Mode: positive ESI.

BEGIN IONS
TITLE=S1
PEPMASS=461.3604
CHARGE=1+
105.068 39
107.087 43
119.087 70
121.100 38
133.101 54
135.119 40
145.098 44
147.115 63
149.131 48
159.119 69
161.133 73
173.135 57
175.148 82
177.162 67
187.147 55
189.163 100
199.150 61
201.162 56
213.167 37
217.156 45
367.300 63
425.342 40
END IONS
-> Likely formula C29H48O4 ([M+H]+, ion C29H49O4+). tR 332 s.
Fragment ions: 105.068 C8H9+; 107.087 C8H11+; 119.087 C9H11+; 121.100 C9H13+; 133.101 C10H13+; 147.115 C11H15+; 149.131 C11H17+; 161.133 C12H17+; 175.148 C13H19+; 177.162 C13H21+; 187.147 C14H19+; 189.163 C14H21+; 199.150 C15H19+; 201.162 C15H21+; 217.156 C15H21O+; 367.300 C26H39O+ loss of C3H10O3; 425.342 C29H45O2+ loss of 2 H2O

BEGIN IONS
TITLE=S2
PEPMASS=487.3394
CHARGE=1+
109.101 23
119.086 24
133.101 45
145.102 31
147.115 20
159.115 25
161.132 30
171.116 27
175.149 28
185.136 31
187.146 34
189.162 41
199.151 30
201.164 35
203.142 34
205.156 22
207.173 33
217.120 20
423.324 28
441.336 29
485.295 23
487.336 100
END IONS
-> The ion is C30H47O5+. tR 286 s.
Fragment ions: 109.101 C8H13+; 119.086 C9H11+; 133.101 C10H13+; 145.102 C11H13+; 147.115 C11H15+; 159.115 C12H15+; 161.132 C12H17+; 171.116 C13H15+; 175.149 C13H19+; 189.162 C14H21+; 201.164 C15H21+; 203.142 C14H19O+; 207.173 C14H23O+; 423.324 C29H43O2+ loss of CH2O2 + H2O; 441.336 C29H45O3+ loss of CH2O2; 487.336 C30H47O5+ precursor

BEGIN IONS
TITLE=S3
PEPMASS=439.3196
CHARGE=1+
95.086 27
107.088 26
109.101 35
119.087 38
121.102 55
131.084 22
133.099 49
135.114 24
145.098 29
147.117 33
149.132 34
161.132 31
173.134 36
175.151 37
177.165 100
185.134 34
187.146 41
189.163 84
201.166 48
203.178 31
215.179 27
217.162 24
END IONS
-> The ion is C29H43O3+. tR 327 s.
Fragment ions: 95.086 C7H11+; 109.101 C8H13+; 121.102 C9H13+; 133.099 C10H13+; 147.117 C11H15+; 149.132 C11H17+; 161.132 C12H17+; 173.134 C13H17+; 177.165 C13H21+; 185.134 C14H17+; 187.146 C14H19+; 189.163 C14H21+; 201.166 C15H21+; 203.178 C15H23+; 215.179 C16H23+

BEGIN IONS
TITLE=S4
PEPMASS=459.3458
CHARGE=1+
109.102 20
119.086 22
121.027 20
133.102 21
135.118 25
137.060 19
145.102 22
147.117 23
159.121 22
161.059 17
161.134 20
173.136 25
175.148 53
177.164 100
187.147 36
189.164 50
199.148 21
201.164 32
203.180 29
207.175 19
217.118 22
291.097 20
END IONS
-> Likely formula C29H46O4 ([M+H]+, ion C29H47O4+). Likely class: Prenol lipids. tR 329 s.
Fragment ions: 109.102 C8H13+; 119.086 C9H11+; 121.027 C7H5O2+; 133.102 C10H13+; 135.118 C10H15+; 137.060 C8H9O2+; 145.102 C11H13+; 147.117 C11H15+; 161.059 C10H9O2+; 175.148 C13H19+; 177.164 C13H21+; 187.147 C14H19+; 189.164 C14H21+; 199.148 C15H19+; 201.164 C15H21+; 203.180 C15H23+; 207.175 C14H23O+

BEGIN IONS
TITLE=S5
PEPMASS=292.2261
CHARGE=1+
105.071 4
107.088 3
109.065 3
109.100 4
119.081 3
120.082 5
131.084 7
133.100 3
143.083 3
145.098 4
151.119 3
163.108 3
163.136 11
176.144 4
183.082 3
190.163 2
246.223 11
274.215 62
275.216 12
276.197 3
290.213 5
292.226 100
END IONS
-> Likely formula C18H29NO2 ([M+H]+, ion C18H30NO2+). tR 240 s.
Fragment ions: 105.071 C8H9+ loss of C10H21NO2; 109.065 C7H9O+ loss of C11H21NO; 109.100 C8H13+ loss of C10H17NO2; 120.082 C8H10N+ loss of C10H20O2; 131.084 C10H11+ loss of C8H19NO2; 133.100 C10H13+ loss of C8H17NO2; 176.144 C12H18N+ loss of C6H12O2; 246.223 C17H28N+ loss of CH2O2; 274.215 C18H28NO+ loss of H2O; 276.197 C17H26NO2+ loss of CH4; 292.226 C18H30NO2+ precursor

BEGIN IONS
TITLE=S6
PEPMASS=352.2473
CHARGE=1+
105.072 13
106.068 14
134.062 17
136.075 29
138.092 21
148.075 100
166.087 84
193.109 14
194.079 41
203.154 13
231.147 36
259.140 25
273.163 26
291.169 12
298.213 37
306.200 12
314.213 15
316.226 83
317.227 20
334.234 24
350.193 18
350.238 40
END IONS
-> The ion is C20H34NO4+. tR 223 s.
Fragment ions: 136.075 C8H10NO+; 138.092 C8H12NO+; 148.075 C9H10NO+; 166.087 C9H12NO2+ loss of C11H22O2; 194.079 C10H12NO3+ loss of C10H22O; 316.226 C20H30NO2+ loss of 2 H2O; 334.234 C20H32NO3+ loss of H2O

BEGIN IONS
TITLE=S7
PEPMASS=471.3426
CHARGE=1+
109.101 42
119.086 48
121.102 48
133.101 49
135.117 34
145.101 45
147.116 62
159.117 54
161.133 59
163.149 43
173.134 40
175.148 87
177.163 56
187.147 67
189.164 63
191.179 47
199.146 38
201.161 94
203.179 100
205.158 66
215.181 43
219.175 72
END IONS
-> Likely formula C30H46O4 ([M+H]+, ion C30H47O4+). Likely class: Prenol lipids. tR 346 s.
Chance of each structure for C30H46O4 [M+H]+: C=C(C)C1CCC2(C(=O)O)CCC3(C)C(CCC4C5(C)CCC(=O)C(C)(C)C5C(O)CC43C)C12: 10%; Gypsogenin, CC1(C)CCC2(C(=O)O)CCC3(C)C(=CCC4C5(C)CCC(O)C(C)(C=O)C5CCC43C)C2C1: 5%; not listed: 85%
Fragment ions: 109.101 C8H13+; 119.086 C9H11+; 121.102 C9H13+; 133.101 C10H13+; 135.117 C10H15+; 145.101 C11H13+; 147.116 C11H15+; 159.117 C12H15+; 161.133 C12H17+; 163.149 C12H19+; 175.148 C13H19+; 177.163 C13H21+; 187.147 C14H19+; 189.164 C14H21+; 191.179 C14H23+; 199.146 C15H19+; 201.161 C15H21+; 203.179 C15H23+; 205.158 C14H21O+; 215.181 C16H23+; 219.175 C15H23O+

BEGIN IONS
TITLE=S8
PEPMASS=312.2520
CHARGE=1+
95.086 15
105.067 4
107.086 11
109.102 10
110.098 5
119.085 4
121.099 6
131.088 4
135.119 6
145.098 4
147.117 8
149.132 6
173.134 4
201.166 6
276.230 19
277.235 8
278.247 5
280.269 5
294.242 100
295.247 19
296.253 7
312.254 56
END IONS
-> Likely formula C18H33NO3 ([M+H]+, ion C18H34NO3+). tR 234 s.
Fragment ions: 95.086 C7H11+; 107.086 C8H11+; 109.102 C8H13+; 110.098 C7H12N+; 147.117 C11H15+ loss of C7H19NO3; 149.132 C11H17+ loss of C7H17NO3; 201.166 C15H21+ loss of C3H13NO3; 276.230 C18H30NO+ loss of 2 H2O; 294.242 C18H32NO2+ loss of H2O; 312.254 C18H34NO3+ precursor

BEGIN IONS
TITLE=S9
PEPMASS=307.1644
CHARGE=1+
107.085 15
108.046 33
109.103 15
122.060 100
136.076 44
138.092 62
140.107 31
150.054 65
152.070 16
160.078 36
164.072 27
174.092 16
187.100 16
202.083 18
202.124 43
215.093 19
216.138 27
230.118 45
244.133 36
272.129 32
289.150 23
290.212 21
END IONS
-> The ion is C16H23N2O4+. tR 221 s.
Fragment ions: 107.085 C8H11+; 108.046 C6H6NO+ loss of C10H17NO3; 122.060 C7H8NO+ loss of C9H15NO3; 136.076 C8H10NO+ loss of C8H13NO3; 138.092 C8H12NO+ loss of C8H11NO3; 140.107 C8H14NO+ loss of C8H9NO3; 150.054 C8H8NO2+ loss of C8H15NO2; 152.070 C8H10NO2+ loss of C8H13NO2; 164.072 C9H10NO2+ loss of C7H13NO2; 174.092 C11H12NO+ loss of C5H11NO3; 202.124 C13H16NO+ loss of C3H7NO3; 216.138 C14H18NO+ loss of C2H5NO3; 230.118 C14H16NO2+ loss of C2H7NO2; 244.133 C15H18NO2+ loss of CH5NO2; 272.129 C16H18NO3+ loss of H2O + NH3

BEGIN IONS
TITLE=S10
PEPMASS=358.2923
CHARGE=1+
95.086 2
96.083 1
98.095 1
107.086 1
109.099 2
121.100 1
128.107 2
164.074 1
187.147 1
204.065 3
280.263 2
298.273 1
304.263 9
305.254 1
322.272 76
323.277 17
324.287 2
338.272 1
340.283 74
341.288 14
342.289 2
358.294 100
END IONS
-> The ion is C20H40NO4+. tR 218 s.
Fragment ions: 304.263 C20H34NO+ loss of 3 H2O; 322.272 C20H36NO2+ loss of 2 H2O; 340.283 C20H38NO3+ loss of H2O; 358.294 C20H40NO4+ precursor

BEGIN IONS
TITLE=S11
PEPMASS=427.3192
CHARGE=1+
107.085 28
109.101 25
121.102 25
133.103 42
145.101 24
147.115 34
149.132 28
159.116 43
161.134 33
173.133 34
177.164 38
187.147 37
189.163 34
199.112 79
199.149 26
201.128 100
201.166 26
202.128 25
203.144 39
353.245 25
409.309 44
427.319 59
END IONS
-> Best ion formula, uncertain: C28H43O3+. tR 330 s.
Fragment ions: 107.085 C8H11+; 109.101 C8H13+; 121.102 C9H13+; 145.101 C11H13+; 147.115 C11H15+; 149.132 C11H17+; 159.116 C12H15+; 161.134 C12H17+; 173.133 C13H17+; 177.164 C13H21+; 187.147 C14H19+; 189.163 C14H21+; 199.112 C14H15O+; 199.149 C15H19+; 201.128 C14H17O+; 201.166 C15H21+; 203.144 C14H19O+; 353.245 C24H33O2+ loss of C4H10O; 409.309 C28H41O2+ loss of H2O; 427.319 C28H43O3+ precursor

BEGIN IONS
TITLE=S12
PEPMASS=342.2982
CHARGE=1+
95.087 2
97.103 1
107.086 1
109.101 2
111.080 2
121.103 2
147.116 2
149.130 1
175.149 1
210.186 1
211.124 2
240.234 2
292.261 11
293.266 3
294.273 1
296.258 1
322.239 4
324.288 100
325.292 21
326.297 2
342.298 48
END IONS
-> Likely formula C20H39NO3 ([M+H]+, ion C20H40NO3+). tR 288 s.
Fragment ions: 292.261 C19H34NO+ loss of CH6O2; 324.288 C20H38NO2+ loss of H2O; 342.298 C20H40NO3+ precursor

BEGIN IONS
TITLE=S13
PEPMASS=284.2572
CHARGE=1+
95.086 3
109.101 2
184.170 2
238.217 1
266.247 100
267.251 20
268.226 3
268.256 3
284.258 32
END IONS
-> Likely formula C17H33NO2 ([M+H]+, ion C17H34NO2+). tR 239 s.
Fragment ions: 266.247 C17H32NO+ loss of H2O; 284.258 C17H34NO2+ precursor

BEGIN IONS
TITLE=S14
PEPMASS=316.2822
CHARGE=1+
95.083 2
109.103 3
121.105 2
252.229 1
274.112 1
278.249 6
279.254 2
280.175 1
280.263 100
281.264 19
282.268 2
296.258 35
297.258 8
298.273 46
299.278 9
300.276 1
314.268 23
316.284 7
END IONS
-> Likely formula C18H37NO3 ([M+H]+, ion C18H38NO3+). tR 256 s.
Fragment ions: 280.263 C18H34NO+ loss of 2 H2O; 298.273 C18H36NO2+ loss of H2O; 316.284 C18H38NO3+ precursor

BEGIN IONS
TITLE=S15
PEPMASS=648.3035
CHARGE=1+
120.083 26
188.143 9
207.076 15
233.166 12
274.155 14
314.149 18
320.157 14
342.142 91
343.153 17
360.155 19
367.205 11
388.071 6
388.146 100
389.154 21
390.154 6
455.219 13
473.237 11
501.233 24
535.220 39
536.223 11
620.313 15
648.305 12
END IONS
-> Likely formula C34H41N5O8 ([M+H]+, ion C34H42N5O8+). tR 233 s.
Fragment ions: 188.143 C13H18N+; 207.076 C10H11N2O3+; 233.166 C14H21N2O+; 274.155 C15H20N3O2+; 320.157 C11H22N5O6+; 360.155 C18H22N3O5+; 388.071 C19H10N5O5+; 620.313 C33H42N5O7+ loss of CO; 648.305 C34H42N5O8+ precursor

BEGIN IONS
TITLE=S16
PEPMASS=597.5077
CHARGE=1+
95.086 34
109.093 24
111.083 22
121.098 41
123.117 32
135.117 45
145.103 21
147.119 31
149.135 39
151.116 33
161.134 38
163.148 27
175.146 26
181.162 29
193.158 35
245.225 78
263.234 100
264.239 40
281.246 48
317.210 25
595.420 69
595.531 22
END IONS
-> The ion is C36H69O6+. tR 371 s.
Fragment ions: 95.086 C7H11+; 123.117 C9H15+; 135.117 C10H15+; 161.134 C12H17+; 163.148 C12H19+; 193.158 C13H21O+; 245.225 C18H29+; 263.234 C18H31O+; 281.246 C18H33O2+; 317.210 C20H29O3+

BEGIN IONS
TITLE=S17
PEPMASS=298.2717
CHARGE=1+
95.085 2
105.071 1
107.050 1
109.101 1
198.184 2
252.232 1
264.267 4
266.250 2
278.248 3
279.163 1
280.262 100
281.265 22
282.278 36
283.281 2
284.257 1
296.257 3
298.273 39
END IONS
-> The ion is C18H36NO2+. Possibly an in-source product of S14. tR 252 s.
Fragment ions: 280.262 C18H34NO+ loss of H2O; 298.273 C18H36NO2+ precursor

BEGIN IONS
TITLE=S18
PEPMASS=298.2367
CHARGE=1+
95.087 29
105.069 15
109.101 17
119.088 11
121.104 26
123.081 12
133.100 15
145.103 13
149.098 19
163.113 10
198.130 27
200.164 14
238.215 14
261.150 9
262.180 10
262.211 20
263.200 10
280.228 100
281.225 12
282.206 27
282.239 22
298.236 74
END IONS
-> The ion is C17H32NO3+. tR 219 s.
Fragment ions: 95.087 C7H11+; 105.069 C8H9+ loss of C9H23NO3; 109.101 C8H13+ loss of C9H19NO3; 123.081 C8H11O+ loss of C9H21NO2; 133.100 C10H13+ loss of C7H19NO3; 145.103 C11H13+ loss of C6H19NO3; 163.113 C11H15O+ loss of C6H17NO2; 200.164 C11H22NO2+ loss of C6H10O; 238.215 C15H28NO+ loss of C2H4O2; 263.200 C17H27O2+ loss of H2O + NH3; 280.228 C17H30NO2+ loss of H2O; 282.206 C16H28NO3+ loss of CH4; 298.236 C17H32NO3+ precursor

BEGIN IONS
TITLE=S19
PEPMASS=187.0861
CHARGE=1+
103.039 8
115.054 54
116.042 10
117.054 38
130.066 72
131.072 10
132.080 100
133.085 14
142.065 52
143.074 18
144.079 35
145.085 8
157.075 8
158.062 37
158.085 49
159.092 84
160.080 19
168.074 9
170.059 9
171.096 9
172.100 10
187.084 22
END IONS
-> Likely formula C11H10N2O ([M+H]+, ion C11H11N2O+). Likely class: Indoles and derivatives. tR 228 s.
Fragment ions: 115.054 C9H7+ loss of C2H4N2O; 130.066 C9H8N+ loss of C2H3NO; 132.080 C9H10N+ loss of C2HNO; 142.065 C10H8N+ loss of CH3NO; 157.075 C10H9N2+ loss of CH2O; 159.092 C10H11N2+ loss of CO; 170.059 C11H8NO+ loss of NH3; 187.084 C11H11N2O+ precursor

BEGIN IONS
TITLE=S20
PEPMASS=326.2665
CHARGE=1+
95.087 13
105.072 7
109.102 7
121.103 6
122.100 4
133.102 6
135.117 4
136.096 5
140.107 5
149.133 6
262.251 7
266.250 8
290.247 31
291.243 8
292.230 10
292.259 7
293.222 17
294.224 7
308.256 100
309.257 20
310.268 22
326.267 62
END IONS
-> Level 4: C19H35NO3 | [M+H]+. tR 253 s.
Fragment ions: 95.087 C7H11+; 109.102 C8H13+; 133.102 C10H13+ loss of C9H23NO3; 135.117 C10H15+ loss of C9H21NO3; 136.096 C5H14NO3+ loss of C14H22; 140.107 C8H14NO+ loss of C11H22O2; 149.133 C11H17+ loss of C8H19NO3; 262.251 C18H32N+ loss of CH2O2 + H2O; 266.250 C17H32NO+ loss of C2H4O2; 290.247 C19H32NO+ loss of 2 H2O; 292.230 C18H30NO2+ loss of CH6O; 308.256 C19H34NO2+ loss of H2O; 326.267 C19H36NO3+ precursor

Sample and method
Source given for the study: animalia
Mass spectrometer: maXis
Preparation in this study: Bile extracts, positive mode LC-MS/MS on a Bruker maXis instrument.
Material: feces
Method: positive mode LC-MS/MS, maXis
Data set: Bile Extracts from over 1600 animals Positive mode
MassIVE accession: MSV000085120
